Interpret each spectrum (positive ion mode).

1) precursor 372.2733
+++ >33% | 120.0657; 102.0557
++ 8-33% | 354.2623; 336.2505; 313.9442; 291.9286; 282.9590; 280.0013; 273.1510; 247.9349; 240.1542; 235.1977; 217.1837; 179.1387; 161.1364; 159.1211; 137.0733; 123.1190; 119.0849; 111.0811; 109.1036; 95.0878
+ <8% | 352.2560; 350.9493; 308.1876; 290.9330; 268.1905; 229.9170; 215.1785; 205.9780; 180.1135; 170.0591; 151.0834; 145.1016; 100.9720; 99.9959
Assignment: Ion C20H38NO5+, likely [M+H]+ of C20H37NO5; structure open. Retention 4.1 min.
Fragment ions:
102.0557 C4H8NO2+
111.0811 C7H11O+
119.0849 C9H11+
120.0657 C4H10NO3+
145.1016 C11H13+
268.1905 C15H26NO3+
354.2623 C20H36NO4+ loss of H2O
Structure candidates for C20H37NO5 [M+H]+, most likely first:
11% CCCCCCCCC(=O)CCCCCCC(=O)NC(C(=O)O)C(C)O (in silico)
89% something else

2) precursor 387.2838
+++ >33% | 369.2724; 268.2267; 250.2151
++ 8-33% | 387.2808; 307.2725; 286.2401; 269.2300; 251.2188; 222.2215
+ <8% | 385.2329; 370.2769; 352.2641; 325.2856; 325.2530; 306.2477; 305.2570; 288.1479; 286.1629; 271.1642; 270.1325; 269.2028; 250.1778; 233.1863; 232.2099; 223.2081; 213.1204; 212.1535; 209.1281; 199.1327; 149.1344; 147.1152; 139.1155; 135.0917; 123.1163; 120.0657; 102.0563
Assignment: Ion C20H39N2O5+, likely [M+H]+ of C20H38N2O5; structure open. Retention 3.7 min.
Fragment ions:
102.0563 C4H8NO2+
120.0657 C4H10NO3+
123.1163 C9H15+
135.0917 C8H11N2+
199.1327 C11H19O3+
209.1281 C11H17N2O2+
222.2215 C15H28N+
223.2081 C15H27O+
250.2151 C16H28NO+
268.2267 C16H30NO2+
269.2028 C18H25N2+
271.1642 C13H23N2O4+
286.2401 C16H32NO3+
307.2725 C19H35N2O+ loss of CH4O4
325.2856 C19H37N2O2+ loss of CH2O3

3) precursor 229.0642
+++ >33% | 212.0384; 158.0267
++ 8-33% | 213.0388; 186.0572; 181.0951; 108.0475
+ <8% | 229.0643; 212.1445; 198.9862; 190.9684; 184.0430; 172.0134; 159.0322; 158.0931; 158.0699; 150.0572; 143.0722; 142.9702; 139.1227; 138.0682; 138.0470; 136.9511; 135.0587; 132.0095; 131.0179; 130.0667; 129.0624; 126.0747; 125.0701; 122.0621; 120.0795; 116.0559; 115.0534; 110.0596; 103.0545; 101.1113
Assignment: Ion C9H13N2O3S+, likely [M+H]+ of C9H12N2O3S; structure open. Retention 2.0 min.
Fragment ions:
108.0475 C3H10NOS+
115.0534 C9H7+
125.0701 C6H9N2O+
158.0267 C6H8NO2S+ loss of C3H5NO
186.0572 C8H12NO2S+ loss of HNCO
212.0384 C9H10NO3S+ loss of NH3
229.0643 C9H13N2O3S+ precursor

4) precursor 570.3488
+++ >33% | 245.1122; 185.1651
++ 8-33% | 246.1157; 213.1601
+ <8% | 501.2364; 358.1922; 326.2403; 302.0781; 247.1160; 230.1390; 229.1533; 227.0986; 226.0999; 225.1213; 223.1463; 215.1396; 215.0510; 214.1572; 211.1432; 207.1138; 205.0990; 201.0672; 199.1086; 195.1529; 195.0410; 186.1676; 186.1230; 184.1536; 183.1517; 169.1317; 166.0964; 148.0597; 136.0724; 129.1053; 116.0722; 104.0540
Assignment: Ion C27H48N5O8+, likely [M+H]+ of C27H47N5O8; structure open. Retention 3.2 min.
Fragment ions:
185.1651 C10H21N2O+
213.1601 C11H21N2O2+
358.1922 C11H28N5O8+

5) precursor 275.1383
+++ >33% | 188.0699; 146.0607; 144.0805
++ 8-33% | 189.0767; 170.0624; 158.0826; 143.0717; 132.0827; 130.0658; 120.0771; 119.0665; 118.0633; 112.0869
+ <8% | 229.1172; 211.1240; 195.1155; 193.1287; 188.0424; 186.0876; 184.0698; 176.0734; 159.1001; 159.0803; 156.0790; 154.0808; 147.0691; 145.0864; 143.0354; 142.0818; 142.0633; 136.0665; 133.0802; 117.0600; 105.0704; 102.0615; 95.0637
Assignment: Ion C15H19N2O3+, likely [M+H]+ of C15H18N2O3; structure open. Retention 1.9 min.
Fragment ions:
105.0704 C8H9+
130.0658 C9H8N+
143.0717 C7H11O3+
144.0805 C10H10N+
146.0607 C9H8NO+
158.0826 C7H12NO3+
159.0803 C11H11O+
188.0699 C11H10NO2+ loss of C4H9NO
211.1240 C14H15N2+ loss of CH2O2 + H2O

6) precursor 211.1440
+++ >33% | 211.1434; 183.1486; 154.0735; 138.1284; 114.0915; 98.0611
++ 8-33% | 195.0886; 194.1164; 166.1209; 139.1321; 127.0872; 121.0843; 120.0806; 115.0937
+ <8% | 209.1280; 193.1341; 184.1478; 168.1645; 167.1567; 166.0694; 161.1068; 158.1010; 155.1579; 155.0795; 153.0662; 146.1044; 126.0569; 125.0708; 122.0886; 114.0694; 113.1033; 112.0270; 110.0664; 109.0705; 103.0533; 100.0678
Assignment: Composition C11H19N2O2+; not identified further. Likely class: Carboxylic acids and derivatives. Retention 2.8 min.
Fragment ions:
98.0611 C5H8NO+
103.0533 C8H7+
114.0915 C6H12NO+ loss of C5H7NO
120.0806 C8H10N+ loss of C3H9NO2
125.0708 C6H9N2O+ loss of C5H10O
127.0872 C6H11N2O+ loss of C5H8O
138.1284 C9H16N+ loss of C2H3NO2
153.0662 C7H9N2O2+ loss of C4H10
161.1068 C10H13N2+ loss of CH6O2
183.1486 C10H19N2O+ loss of CO
193.1341 C11H17N2O+ loss of H2O
194.1164 C11H16NO2+ loss of NH3
211.1434 C11H19N2O2+ precursor

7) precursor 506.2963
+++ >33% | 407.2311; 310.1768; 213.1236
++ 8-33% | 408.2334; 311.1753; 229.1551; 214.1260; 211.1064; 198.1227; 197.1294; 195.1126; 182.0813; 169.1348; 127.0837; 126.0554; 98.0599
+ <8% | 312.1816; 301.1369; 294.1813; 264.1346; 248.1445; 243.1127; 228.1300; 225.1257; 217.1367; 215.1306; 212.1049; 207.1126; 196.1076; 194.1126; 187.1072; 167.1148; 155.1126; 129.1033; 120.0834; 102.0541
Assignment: Ion C25H40N5O6+, likely [M+H]+ of C25H39N5O6; structure open. Likely class: Polypeptides. Retention 2.9 min.
Fragment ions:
98.0599 C5H8NO+
126.0554 C6H8NO2+
129.1033 C6H13N2O+
167.1148 C4H15N4O3+
169.1348 C9H17N2O+
182.0813 C9H12NO3+
187.1072 C8H15N2O3+
194.1126 C6H16N3O4+
195.1126 C10H15N2O2+
196.1076 C9H14N3O2+
197.1294 C10H17N2O2+
198.1227 C9H16N3O2+
207.1126 C11H15N2O2+
213.1236 C10H17N2O3+
225.1257 C11H17N2O3+
228.1300 C5H18N5O5+
229.1551 C11H21N2O3+
243.1127 C14H15N2O2+
248.1445 C18H18N+
264.1346 C13H18N3O3+
294.1813 C15H24N3O3+
310.1768 C15H24N3O4+
311.1753 C19H23N2O2+
407.2311 C20H31N4O5+ loss of C5H9NO
Structure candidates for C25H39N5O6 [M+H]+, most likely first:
20% CC(C)C(N)C(=O)N1CCCC1C(=O)N1CCCC1C(=O)N1CCCC1C(=O)N1CCCC1C(=O)O (in silico)
80% something else

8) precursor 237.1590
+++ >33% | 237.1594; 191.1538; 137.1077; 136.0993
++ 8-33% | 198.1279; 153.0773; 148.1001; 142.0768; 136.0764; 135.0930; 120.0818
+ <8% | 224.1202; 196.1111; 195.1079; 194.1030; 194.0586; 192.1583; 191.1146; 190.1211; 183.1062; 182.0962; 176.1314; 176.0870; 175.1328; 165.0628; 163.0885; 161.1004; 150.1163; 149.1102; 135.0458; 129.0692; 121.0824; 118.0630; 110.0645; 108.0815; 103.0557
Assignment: Ion C13H21N2O2+, likely [M+H]+ of C13H20N2O2; structure open. Retention 3.0 min.
Fragment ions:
103.0557 C8H7+
108.0815 C7H10N+
120.0818 C8H10N+
129.0692 C10H9+
135.0458 C8H7O2+
135.0930 C8H11N2+
136.0764 C8H10NO+
137.1077 C8H13N2+
163.0885 C9H11N2O+ loss of C4H10O
191.1538 C12H19N2+ loss of CH2O2
237.1594 C13H21N2O2+ precursor

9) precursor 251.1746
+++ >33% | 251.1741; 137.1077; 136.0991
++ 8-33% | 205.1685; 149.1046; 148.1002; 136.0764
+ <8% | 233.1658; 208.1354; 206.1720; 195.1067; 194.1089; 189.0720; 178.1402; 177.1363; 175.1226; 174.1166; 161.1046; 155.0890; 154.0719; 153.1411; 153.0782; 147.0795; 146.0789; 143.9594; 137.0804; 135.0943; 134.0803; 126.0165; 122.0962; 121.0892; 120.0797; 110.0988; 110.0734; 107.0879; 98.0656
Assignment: Ion C14H23N2O2+, likely [M+H]+ of C14H22N2O2; structure open. Likely class: Carboxylic acids and derivatives. Retention 3.3 min.
Fragment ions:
120.0797 C8H10N+
122.0962 C8H12N+
136.0764 C8H10NO+
137.1077 C8H13N2+
147.0795 C10H11O+
175.1226 C11H15N2+ loss of C3H8O2
208.1354 C12H18NO2+ loss of C2H5N
251.1741 C14H23N2O2+ precursor

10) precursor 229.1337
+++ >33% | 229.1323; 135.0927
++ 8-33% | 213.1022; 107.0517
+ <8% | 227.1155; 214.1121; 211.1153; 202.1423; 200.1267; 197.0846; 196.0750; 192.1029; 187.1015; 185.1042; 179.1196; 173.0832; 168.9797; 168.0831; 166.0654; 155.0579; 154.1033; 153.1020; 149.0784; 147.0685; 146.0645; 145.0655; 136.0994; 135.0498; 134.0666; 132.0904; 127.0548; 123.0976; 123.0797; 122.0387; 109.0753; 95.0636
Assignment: Ion C14H17N2O+, likely [M+H]+ of C14H16N2O; structure open. Retention 3.5 min.
Fragment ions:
135.0927 C8H11N2+ loss of C6H6O
145.0655 C10H9O+ loss of C4H8N2
153.1020 C8H13N2O+ loss of C6H4
213.1022 C13H13N2O+ loss of CH4
229.1323 C14H17N2O+ precursor

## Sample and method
Sample origin: Bacillus subtilis
Instrument: maXis
Genotype: morphotype T
Strain: EA-CB0015
Project: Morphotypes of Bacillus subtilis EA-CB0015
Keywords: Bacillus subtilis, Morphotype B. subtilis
